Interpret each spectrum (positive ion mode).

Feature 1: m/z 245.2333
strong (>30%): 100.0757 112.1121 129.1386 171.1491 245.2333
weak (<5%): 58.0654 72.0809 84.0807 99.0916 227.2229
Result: Assigned ions: 171.1491 C9H19N2O+, 129.1386 C7H17N2+, 100.0757 C5H10NO+. N1-acetylspermine, C12H28N4O, [M+H]+, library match (level 2). SMILES CC(O)=NCCCNCCCCNCCCN. Class: Organic acids and derivatives > Carboxylic acids and derivatives. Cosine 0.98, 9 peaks. RT 146 s.

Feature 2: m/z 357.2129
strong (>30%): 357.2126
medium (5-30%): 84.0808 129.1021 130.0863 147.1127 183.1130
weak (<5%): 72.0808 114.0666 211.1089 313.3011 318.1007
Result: Ion formula C16H29N4O5+; adduct and structure open. Class: Polypeptides. RT 150 s.

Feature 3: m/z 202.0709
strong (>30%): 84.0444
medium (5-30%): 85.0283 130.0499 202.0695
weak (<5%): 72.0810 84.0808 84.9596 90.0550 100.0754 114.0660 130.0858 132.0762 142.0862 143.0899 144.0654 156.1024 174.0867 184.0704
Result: Ion formula C8H12NO5+; adduct and structure open. Another ion of the same compound would help confirm this. RT 155 s.

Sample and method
Organism: Homo sapiens
Preparation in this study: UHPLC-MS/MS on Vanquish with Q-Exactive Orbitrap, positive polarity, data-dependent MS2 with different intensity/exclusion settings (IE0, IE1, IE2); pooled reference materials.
This injection: method: LC-MS/MS positive, data-dependent MS2 setting IE1; material: vaginal fluid
Title: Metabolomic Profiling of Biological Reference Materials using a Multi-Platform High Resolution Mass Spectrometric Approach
Tags: Metabolomics, Biofluid
